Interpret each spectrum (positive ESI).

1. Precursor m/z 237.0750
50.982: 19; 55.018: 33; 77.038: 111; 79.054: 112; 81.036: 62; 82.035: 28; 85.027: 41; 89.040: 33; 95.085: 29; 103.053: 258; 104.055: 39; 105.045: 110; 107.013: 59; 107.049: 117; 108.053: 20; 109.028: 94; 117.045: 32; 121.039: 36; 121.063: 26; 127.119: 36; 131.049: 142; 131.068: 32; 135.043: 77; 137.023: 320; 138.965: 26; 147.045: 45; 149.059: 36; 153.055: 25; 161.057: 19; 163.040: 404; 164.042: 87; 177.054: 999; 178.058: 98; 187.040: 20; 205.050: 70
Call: C12H13O5+; most likely C12H12O5 as [M+H]+. No structure assigned. tR 527 s.
Peaks:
- 205.050 C11H9O4+ (CH4O lost)
- 177.054 C10H9O3+ (C2H4O2 lost)
- 137.023 C7H5O3+ (C5H8O2 lost)
- 135.043 C8H7O2+ (C4H6O3 lost)
- 131.049 C9H7O+ (C3H6O4 lost)
- 109.028 C6H5O2+ (C6H8O3 lost)
- 107.049 C7H7O+ (C5H6O4 lost)
- 103.053 C8H7+ (C4H6O5 lost)
- 79.054 C6H7+ (C6H6O5 lost)
- 77.038 C6H5+ (C6H8O5 lost)

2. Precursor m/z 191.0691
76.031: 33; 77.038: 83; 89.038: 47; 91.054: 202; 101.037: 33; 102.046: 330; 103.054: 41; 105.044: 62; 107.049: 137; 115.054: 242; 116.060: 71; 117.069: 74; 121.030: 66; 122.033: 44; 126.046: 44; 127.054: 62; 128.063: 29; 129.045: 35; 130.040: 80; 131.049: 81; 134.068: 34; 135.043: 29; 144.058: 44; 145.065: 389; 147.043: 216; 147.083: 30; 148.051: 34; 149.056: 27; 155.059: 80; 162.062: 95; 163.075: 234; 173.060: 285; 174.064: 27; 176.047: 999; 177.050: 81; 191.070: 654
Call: C11H11O3+; most likely C11H10O3 as [M+H]+. No structure assigned. tR 546 s.
Peaks:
- 191.070 C11H11O3+ (precursor)
- 176.047 C10H8O3+•
- 173.060 C11H9O2+ (H2O lost)
- 163.075 C10H11O2+ (CO lost)
- 147.043 C9H7O2+ (C2H4O lost)
- 145.065 C10H9O+ (CH2O2 lost)
- 131.049 C9H7O+ (C2H4O2 lost)
- 127.054 C10H7+ (CH2O2 + H2O lost)
- 117.069 C9H9+ (C2H2O3 lost)
- 115.054 C9H7+ (C2H4O3 lost)
- 107.049 C7H7O+ (C4H4O2 lost)
- 103.054 C8H7+ (C3H4O3 lost)
- 102.046 C8H6+•
- 91.054 C7H7+ (C4H4O3 lost)
- 89.038 C7H5+ (C4H6O3 lost)
- 77.038 C6H5+ (C5H6O3 lost)

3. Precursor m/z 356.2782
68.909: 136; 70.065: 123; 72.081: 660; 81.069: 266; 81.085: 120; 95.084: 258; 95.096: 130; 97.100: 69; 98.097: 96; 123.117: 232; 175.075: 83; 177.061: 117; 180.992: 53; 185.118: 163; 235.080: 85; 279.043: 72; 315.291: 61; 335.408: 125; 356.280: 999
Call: C20H38NO4+; most likely C20H37NO4 as [M+H]+. No structure assigned. tR 531 s.
Peaks:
- 356.280 C20H38NO4+ (precursor)
- 175.075 C11H11O2+ (C9H27NO2 lost)
- 123.117 C9H15+
- 98.097 C6H12N+
- 97.100 C7H13+
- 81.069 C6H9+
- 72.081 C4H10N+
- 70.065 C4H8N+
Possible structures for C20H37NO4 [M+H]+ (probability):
- CN1C(C)(C)CC(OC(=O)CCCCCCCCC(=O)O)CC1(C)C 34%
- COC(=O)CCCCCCCC(=O)OC1CC(C)(C)N(C)C(C)(C)C1 33%
- COC(=O)C(C)(C)CC(C)(C)C(=O)OC1CC(C)(C)N(C)C(C)(C)C1 4%
- something else 29%

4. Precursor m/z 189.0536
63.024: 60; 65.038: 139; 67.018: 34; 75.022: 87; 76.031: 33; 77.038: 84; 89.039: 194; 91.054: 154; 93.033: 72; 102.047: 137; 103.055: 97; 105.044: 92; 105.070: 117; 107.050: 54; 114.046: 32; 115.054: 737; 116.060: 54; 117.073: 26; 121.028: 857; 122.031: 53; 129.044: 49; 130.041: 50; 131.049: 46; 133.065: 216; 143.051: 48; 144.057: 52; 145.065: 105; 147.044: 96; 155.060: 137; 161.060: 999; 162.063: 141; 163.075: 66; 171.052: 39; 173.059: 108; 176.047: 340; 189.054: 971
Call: Composition C11H9O3+; not identified further. tR 545 s.
Peaks:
- 189.054 C11H9O3+ (precursor)
- 176.047 C10H8O3+•
- 161.060 C10H9O2+ (CO lost)
- 147.044 C9H7O2+ (C2H2O lost)
- 145.065 C10H9O+ (CO2 lost)
- 133.065 C9H9O+ (C2O2 lost)
- 131.049 C9H7O+ (C2H2O2 lost)
- 121.028 C7H5O2+ (C4H4O lost)
- 115.054 C9H7+ (C2H2O3 lost)
- 107.050 C7H7O+ (C4H2O2 lost)
- 105.070 C8H9+ (C3O3 lost)
- 102.047 C8H6+•
- 93.033 C6H5O+ (C5H4O2 lost)
- 91.054 C7H7+ (C4H2O3 lost)
- 89.039 C7H5+ (C4H4O3 lost)
- 77.038 C6H5+ (C5H4O3 lost)
- 65.038 C5H5+ (C6H4O3 lost)

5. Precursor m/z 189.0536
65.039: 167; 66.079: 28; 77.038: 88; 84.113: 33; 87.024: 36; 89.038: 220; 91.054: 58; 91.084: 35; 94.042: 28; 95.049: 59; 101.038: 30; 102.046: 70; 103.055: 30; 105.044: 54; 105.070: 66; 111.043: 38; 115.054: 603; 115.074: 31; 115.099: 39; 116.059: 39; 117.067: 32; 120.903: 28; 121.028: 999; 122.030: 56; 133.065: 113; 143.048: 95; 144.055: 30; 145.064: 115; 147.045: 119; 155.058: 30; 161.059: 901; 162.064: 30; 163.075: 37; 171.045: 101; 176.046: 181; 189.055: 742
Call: Formula C11H8O3, ion [M+H]+. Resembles Plumbagin (CC1=CC(=O)c2c(O)cccc2C1=O) but not peak for peak; possibly an isomer. (Naphthalenes). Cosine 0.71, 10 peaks. tR 543 s.
Peaks:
- 189.055 C11H9O3+ (precursor)
- 171.045 C11H7O2+ (H2O lost)
- 161.059 C10H9O2+ (CO lost)
- 147.045 C9H7O2+ (C2H2O lost)
- 143.048 C10H7O+ (CH2O2 lost)
- 133.065 C9H9O+ (C2O2 lost)
- 121.028 C7H5O2+ (C4H4O lost)
- 115.054 C9H7+ (C2H2O3 lost)

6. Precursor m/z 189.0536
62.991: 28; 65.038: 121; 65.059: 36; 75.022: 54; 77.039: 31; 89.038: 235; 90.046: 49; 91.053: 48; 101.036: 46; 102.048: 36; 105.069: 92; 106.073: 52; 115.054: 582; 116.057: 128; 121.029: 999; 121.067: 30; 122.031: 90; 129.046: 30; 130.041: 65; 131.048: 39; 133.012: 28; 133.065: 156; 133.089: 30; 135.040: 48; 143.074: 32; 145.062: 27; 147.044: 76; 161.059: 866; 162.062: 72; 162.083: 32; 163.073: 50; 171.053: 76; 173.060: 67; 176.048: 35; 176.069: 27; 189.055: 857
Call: Composition C11H9O3+; not identified further. Likely class: Naphthalenes. tR 542 s.
Peaks:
- 189.055 C11H9O3+ (precursor)
- 161.059 C10H9O2+ (CO lost)
- 147.044 C9H7O2+ (C2H2O lost)
- 133.065 C9H9O+ (C2O2 lost)
- 121.029 C7H5O2+ (C4H4O lost)
- 115.054 C9H7+ (C2H2O3 lost)
- 105.069 C8H9+ (C3O3 lost)
- 91.053 C7H7+ (C4H2O3 lost)
- 89.038 C7H5+ (C4H4O3 lost)
- 65.038 C5H5+ (C6H4O3 lost)

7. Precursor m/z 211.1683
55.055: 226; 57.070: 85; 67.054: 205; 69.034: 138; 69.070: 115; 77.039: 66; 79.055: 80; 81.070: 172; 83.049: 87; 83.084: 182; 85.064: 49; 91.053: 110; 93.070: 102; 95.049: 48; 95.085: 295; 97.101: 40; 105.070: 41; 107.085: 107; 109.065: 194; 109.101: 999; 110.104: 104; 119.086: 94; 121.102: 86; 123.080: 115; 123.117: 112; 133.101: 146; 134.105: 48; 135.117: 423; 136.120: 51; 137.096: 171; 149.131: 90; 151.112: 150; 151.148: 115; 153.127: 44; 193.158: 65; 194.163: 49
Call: Composition C13H23O2+; not identified further. tR 488 s.
Peaks:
- 193.158 C13H21O+ (H2O lost)
- 153.127 C10H17O+ (C3H6O lost)
- 151.148 C11H19+ (C2H4O2 lost)
- 151.112 C10H15O+ (C3H8O lost)
- 149.131 C11H17+ (C2H6O2 lost)
- 137.096 C9H13O+ (C4H10O lost)
- 135.117 C10H15+ (C3H8O2 lost)
- 133.101 C10H13+ (C3H10O2 lost)
- 123.117 C9H15+ (C4H8O2 lost)
- 123.080 C8H11O+ (C5H12O lost)
- 121.102 C9H13+ (C4H10O2 lost)
- 109.101 C8H13+ (C5H10O2 lost)
- 109.065 C7H9O+ (C6H14O lost)
- 107.085 C8H11+ (C5H12O2 lost)
- 105.070 C8H9+ (C5H14O2 lost)
- 95.085 C7H11+ (C6H12O2 lost)
- 95.049 C6H7O+ (C7H16O lost)
- 93.070 C7H9+ (C6H14O2 lost)
- 91.053 C7H7+ (C6H16O2 lost)
- 85.064 C5H9O+ (C8H14O lost)
- 83.049 C5H7O+ (C8H16O lost)
- 81.070 C6H9+ (C7H14O2 lost)
- 79.055 C6H7+ (C7H16O2 lost)
- 77.039 C6H5+ (C7H18O2 lost)
- 69.070 C5H9+ (C8H14O2 lost)
- 69.034 C4H5O+ (C9H18O lost)
- 67.054 C5H7+ (C8H16O2 lost)
- 57.070 C4H9+ (C9H14O2 lost)
- 55.055 C4H7+ (C9H16O2 lost)

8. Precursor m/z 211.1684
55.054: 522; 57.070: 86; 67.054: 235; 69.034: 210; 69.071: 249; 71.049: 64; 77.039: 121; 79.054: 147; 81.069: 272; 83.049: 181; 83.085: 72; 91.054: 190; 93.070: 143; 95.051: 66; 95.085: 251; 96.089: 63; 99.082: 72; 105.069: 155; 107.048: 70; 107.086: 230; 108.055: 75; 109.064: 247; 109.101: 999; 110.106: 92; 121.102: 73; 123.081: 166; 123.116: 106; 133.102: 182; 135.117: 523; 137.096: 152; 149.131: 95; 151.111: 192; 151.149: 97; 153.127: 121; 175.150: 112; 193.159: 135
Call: C13H23O2+; most likely C13H22O2 as [M+H]+. No structure assigned. tR 489 s.
Peaks:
- 153.127 C10H17O+ (C3H6O lost)
- 151.149 C11H19+ (C2H4O2 lost)
- 151.111 C10H15O+ (C3H8O lost)
- 149.131 C11H17+ (C2H6O2 lost)
- 137.096 C9H13O+ (C4H10O lost)
- 135.117 C10H15+ (C3H8O2 lost)
- 133.102 C10H13+ (C3H10O2 lost)
- 123.116 C9H15+ (C4H8O2 lost)
- 123.081 C8H11O+ (C5H12O lost)
- 121.102 C9H13+ (C4H10O2 lost)
- 109.101 C8H13+ (C5H10O2 lost)
- 109.064 C7H9O+ (C6H14O lost)
- 107.086 C8H11+ (C5H12O2 lost)
- 105.069 C8H9+ (C5H14O2 lost)
- 95.085 C7H11+ (C6H12O2 lost)
- 93.070 C7H9+ (C6H14O2 lost)
- 91.054 C7H7+ (C6H16O2 lost)
- 83.085 C6H11+ (C7H12O2 lost)
- 83.049 C5H7O+ (C8H16O lost)
- 81.069 C6H9+ (C7H14O2 lost)
- 79.054 C6H7+ (C7H16O2 lost)
- 77.039 C6H5+ (C7H18O2 lost)
- 71.049 C4H7O+ (C9H16O lost)
- 69.071 C5H9+ (C8H14O2 lost)
- 67.054 C5H7+ (C8H16O2 lost)
- 57.070 C4H9+ (C9H14O2 lost)
- 55.054 C4H7+ (C9H16O2 lost)

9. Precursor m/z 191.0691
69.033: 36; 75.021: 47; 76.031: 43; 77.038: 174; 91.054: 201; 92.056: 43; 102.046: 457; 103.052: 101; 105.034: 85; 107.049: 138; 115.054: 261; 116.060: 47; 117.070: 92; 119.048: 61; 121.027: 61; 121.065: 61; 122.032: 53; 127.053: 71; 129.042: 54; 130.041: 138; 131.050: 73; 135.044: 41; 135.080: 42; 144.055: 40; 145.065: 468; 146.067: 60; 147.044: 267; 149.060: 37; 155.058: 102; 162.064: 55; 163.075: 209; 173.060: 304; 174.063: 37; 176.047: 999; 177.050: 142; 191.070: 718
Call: Composition C11H11O3+; not identified further. tR 547 s.
Peaks:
- 191.070 C11H11O3+ (precursor)
- 176.047 C10H8O3+•
- 173.060 C11H9O2+ (H2O lost)
- 163.075 C10H11O2+ (CO lost)
- 147.044 C9H7O2+ (C2H4O lost)
- 145.065 C10H9O+ (CH2O2 lost)
- 135.080 C9H11O+ (C2O2 lost)
- 135.044 C8H7O2+ (C3H4O lost)
- 131.050 C9H7O+ (C2H4O2 lost)
- 130.041 C9H6O+•
- 127.053 C10H7+ (CH2O2 + H2O lost)
- 121.065 C8H9O+ (C3H2O2 lost)
- 121.027 C7H5O2+ (C4H6O lost)
- 119.048 C8H7O+ (C3H4O2 lost)
- 117.070 C9H9+ (C2H2O3 lost)
- 115.054 C9H7+ (C2H4O3 lost)
- 107.049 C7H7O+ (C4H4O2 lost)
- 105.034 C7H5O+ (C4H6O2 lost)
- 102.046 C8H6+•
- 91.054 C7H7+ (C4H4O3 lost)
- 77.038 C6H5+ (C5H6O3 lost)

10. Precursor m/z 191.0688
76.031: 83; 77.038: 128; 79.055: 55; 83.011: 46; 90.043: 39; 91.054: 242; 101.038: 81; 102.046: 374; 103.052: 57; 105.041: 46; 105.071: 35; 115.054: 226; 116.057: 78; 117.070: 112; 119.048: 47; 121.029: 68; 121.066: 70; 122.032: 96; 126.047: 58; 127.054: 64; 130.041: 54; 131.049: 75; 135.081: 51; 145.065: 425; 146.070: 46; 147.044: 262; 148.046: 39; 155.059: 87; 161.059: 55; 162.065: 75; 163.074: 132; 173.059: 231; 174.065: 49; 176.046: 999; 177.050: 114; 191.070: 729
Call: Composition C11H11O3+; not identified further. tR 545 s.
Peaks:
- 191.070 C11H11O3+ (precursor)
- 176.046 C10H8O3+•
- 173.059 C11H9O2+ (H2O lost)
- 161.059 C10H9O2+ (CH2O lost)
- 147.044 C9H7O2+ (C2H4O lost)
- 145.065 C10H9O+ (CH2O2 lost)
- 135.081 C9H11O+ (C2O2 lost)
- 131.049 C9H7O+ (C2H4O2 lost)
- 127.054 C10H7+ (CH2O2 + H2O lost)
- 121.029 C7H5O2+ (C4H6O lost)
- 117.070 C9H9+ (C2H2O3 lost)
- 115.054 C9H7+ (C2H4O3 lost)
- 102.046 C8H6+•
- 101.038 C8H5+ (C3H6O3 lost)
- 91.054 C7H7+ (C4H4O3 lost)
- 79.055 C6H7+ (C5H4O3 lost)
- 77.038 C6H5+ (C5H6O3 lost)

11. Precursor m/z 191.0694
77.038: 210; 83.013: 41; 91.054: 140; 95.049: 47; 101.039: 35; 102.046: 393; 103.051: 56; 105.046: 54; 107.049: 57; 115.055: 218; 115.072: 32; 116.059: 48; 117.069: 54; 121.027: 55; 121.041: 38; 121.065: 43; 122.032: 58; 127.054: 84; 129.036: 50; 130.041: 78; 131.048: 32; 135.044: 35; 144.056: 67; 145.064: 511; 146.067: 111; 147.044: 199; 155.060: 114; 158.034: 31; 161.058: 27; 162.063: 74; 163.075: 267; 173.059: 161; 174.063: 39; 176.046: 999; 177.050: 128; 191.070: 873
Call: Composition C11H11O3+; not identified further. tR 548 s.
Peaks:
- 191.070 C11H11O3+ (precursor)
- 176.046 C10H8O3+•
- 173.059 C11H9O2+ (H2O lost)
- 163.075 C10H11O2+ (CO lost)
- 147.044 C9H7O2+ (C2H4O lost)
- 145.064 C10H9O+ (CH2O2 lost)
- 127.054 C10H7+ (CH2O2 + H2O lost)
- 121.065 C8H9O+ (C3H2O2 lost)
- 117.069 C9H9+ (C2H2O3 lost)
- 115.055 C9H7+ (C2H4O3 lost)
- 107.049 C7H7O+ (C4H4O2 lost)
- 102.046 C8H6+•
- 95.049 C6H7O+ (C5H4O2 lost)
- 91.054 C7H7+ (C4H4O3 lost)
- 83.013 C4H3O2+ (C7H8O lost)
- 77.038 C6H5+ (C5H6O3 lost)

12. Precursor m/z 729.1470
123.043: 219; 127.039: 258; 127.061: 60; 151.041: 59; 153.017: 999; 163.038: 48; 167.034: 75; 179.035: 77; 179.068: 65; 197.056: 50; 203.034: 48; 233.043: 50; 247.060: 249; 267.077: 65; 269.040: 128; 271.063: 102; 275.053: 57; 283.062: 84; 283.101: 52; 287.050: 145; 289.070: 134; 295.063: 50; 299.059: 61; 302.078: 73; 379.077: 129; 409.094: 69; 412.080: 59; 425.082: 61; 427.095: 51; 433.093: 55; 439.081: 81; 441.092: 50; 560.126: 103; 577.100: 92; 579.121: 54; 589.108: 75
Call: Unassigned. tR 494 s.

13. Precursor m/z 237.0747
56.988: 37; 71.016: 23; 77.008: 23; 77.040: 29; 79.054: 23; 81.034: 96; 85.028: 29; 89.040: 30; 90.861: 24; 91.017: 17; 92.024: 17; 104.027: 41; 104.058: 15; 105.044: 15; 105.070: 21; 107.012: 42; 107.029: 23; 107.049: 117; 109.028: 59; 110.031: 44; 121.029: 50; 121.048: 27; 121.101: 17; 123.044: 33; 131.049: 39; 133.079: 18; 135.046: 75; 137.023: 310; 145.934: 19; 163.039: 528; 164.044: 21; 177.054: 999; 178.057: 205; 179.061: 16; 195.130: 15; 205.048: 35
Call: C12H13O5+; most likely C12H12O5 as [M+H]+. No structure assigned. tR 528 s.
Peaks:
- 177.054 C10H9O3+ (C2H4O2 lost)
- 163.039 C9H7O3+ (C3H6O2 lost)
- 137.023 C7H5O3+ (C5H8O2 lost)
- 121.029 C7H5O2+ (C5H8O3 lost)
- 109.028 C6H5O2+ (C6H8O3 lost)
- 107.049 C7H7O+ (C5H6O4 lost)
- 81.034 C5H5O+ (C7H8O4 lost)

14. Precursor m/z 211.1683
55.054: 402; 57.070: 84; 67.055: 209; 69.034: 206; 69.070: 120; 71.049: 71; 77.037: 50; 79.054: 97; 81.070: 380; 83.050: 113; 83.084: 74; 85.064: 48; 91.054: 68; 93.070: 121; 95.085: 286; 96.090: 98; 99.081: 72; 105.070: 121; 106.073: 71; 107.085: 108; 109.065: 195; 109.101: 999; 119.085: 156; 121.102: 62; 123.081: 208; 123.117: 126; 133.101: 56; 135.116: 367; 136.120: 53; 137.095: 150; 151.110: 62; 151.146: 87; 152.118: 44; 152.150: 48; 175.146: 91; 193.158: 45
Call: Composition C13H23O2+; not identified further. tR 488 s.
Peaks:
- 193.158 C13H21O+ (H2O lost)
- 135.116 C10H15+ (C3H8O2 lost)
- 133.101 C10H13+ (C3H10O2 lost)
- 123.117 C9H15+ (C4H8O2 lost)
- 123.081 C8H11O+ (C5H12O lost)
- 121.102 C9H13+ (C4H10O2 lost)
- 109.101 C8H13+ (C5H10O2 lost)
- 109.065 C7H9O+ (C6H14O lost)
- 107.085 C8H11+ (C5H12O2 lost)
- 105.070 C8H9+ (C5H14O2 lost)
- 99.081 C6H11O+ (C7H12O lost)
- 95.085 C7H11+ (C6H12O2 lost)
- 93.070 C7H9+ (C6H14O2 lost)
- 91.054 C7H7+ (C6H16O2 lost)
- 85.064 C5H9O+ (C8H14O lost)
- 83.050 C5H7O+ (C8H16O lost)
- 81.070 C6H9+ (C7H14O2 lost)
- 79.054 C6H7+ (C7H16O2 lost)
- 71.049 C4H7O+ (C9H16O lost)
- 69.070 C5H9+ (C8H14O2 lost)
- 69.034 C4H5O+ (C9H18O lost)
- 67.055 C5H7+ (C8H16O2 lost)
- 57.070 C4H9+ (C9H14O2 lost)
- 55.054 C4H7+ (C9H16O2 lost)

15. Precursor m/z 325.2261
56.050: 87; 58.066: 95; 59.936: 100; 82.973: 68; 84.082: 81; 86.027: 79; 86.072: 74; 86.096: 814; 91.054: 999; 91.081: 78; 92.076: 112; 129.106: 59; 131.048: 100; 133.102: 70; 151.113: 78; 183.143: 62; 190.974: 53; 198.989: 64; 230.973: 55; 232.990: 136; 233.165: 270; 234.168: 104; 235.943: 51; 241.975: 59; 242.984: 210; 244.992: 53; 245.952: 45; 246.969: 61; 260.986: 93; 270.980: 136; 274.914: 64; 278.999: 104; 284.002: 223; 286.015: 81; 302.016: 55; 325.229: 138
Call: Composition C21H29N2O+; not identified further. tR 550 s.
Peaks:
- 325.229 C21H29N2O+ (precursor)
- 131.048 C9H7O+ (C12H22N2 lost)
- 91.054 C7H7+
- 86.096 C5H12N+
- 84.082 C5H10N+
- 58.066 C3H8N+
- 56.050 C3H6N+

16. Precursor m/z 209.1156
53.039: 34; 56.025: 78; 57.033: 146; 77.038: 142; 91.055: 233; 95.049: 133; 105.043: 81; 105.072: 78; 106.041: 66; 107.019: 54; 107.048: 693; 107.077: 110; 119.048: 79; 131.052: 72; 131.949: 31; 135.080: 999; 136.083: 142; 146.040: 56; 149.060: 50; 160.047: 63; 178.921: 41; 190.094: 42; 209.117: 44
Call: C12H17O3+; most likely C12H16O3 as [M+H]+. No structure assigned. tR 632 s.
Peaks:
- 209.117 C12H17O3+ (precursor)
- 149.060 C9H9O2+ (C3H8O lost)
- 135.080 C9H11O+ (C3H6O2 lost)
- 119.048 C8H7O+ (C4H10O2 lost)
- 107.048 C7H7O+ (C5H10O2 lost)
- 95.049 C6H7O+ (C6H10O2 lost)
- 91.055 C7H7+ (C5H10O3 lost)
- 77.038 C6H5+ (C6H12O3 lost)
- 57.033 C3H5O+ (C9H12O2 lost)

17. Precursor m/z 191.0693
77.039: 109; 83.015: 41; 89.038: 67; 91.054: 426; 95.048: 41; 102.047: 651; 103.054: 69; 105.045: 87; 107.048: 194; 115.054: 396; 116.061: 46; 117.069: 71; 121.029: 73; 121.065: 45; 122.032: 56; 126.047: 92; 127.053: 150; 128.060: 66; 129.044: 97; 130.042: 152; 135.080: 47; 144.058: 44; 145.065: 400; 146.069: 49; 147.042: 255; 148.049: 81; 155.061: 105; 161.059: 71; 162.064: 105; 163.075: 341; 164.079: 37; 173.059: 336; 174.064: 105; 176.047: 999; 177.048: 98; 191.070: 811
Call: Composition C11H11O3+; not identified further. tR 548 s.
Peaks:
- 191.070 C11H11O3+ (precursor)
- 176.047 C10H8O3+•
- 173.059 C11H9O2+ (H2O lost)
- 163.075 C10H11O2+ (CO lost)
- 161.059 C10H9O2+ (CH2O lost)
- 145.065 C10H9O+ (CH2O2 lost)
- 135.080 C9H11O+ (C2O2 lost)
- 130.042 C9H6O+•
- 127.053 C10H7+ (CH2O2 + H2O lost)
- 121.065 C8H9O+ (C3H2O2 lost)
- 117.069 C9H9+ (C2H2O3 lost)
- 115.054 C9H7+ (C2H4O3 lost)
- 107.048 C7H7O+ (C4H4O2 lost)
- 103.054 C8H7+ (C3H4O3 lost)
- 102.047 C8H6+•
- 91.054 C7H7+ (C4H4O3 lost)
- 89.038 C7H5+ (C4H6O3 lost)
- 77.039 C6H5+ (C5H6O3 lost)

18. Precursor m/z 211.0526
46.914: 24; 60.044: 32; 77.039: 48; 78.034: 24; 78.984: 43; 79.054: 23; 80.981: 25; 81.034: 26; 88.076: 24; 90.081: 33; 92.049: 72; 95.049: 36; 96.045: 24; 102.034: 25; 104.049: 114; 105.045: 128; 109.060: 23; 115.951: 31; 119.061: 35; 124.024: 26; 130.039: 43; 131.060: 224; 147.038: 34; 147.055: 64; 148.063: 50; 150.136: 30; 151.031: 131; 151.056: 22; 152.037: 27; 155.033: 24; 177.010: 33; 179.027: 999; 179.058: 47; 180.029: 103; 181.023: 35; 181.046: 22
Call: C9H11N2O2S+; most likely C9H10N2O2S as [M+H]+. No structure assigned. tR 528 s.
Peaks:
- 179.027 C8H7N2OS+ (CH4O lost)
- 147.055 C8H7N2O+ (CH4OS lost)
- 131.060 C8H7N2+ (CH4O2S lost)
- 105.045 C6H5N2+ (C3H6O2S lost)
- 104.049 C7H6N+ (C2H5NO2S lost)
- 92.049 C6H6N+ (C3H5NO2S lost)
- 77.039 C6H5+ (C3H6N2O2S lost)

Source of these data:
Organism: Nepenthes x ventrata
Instrument: Bruker Daltonics maXis series
Study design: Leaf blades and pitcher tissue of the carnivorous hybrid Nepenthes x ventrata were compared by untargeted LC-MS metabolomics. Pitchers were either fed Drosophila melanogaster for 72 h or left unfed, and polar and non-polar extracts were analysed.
Treatment: fed Drosophila melanogaster
Extract: polar (methanol buffer)
Method: concentrated injection, positive mode
Time: 72 h
Material: leaf blade
Data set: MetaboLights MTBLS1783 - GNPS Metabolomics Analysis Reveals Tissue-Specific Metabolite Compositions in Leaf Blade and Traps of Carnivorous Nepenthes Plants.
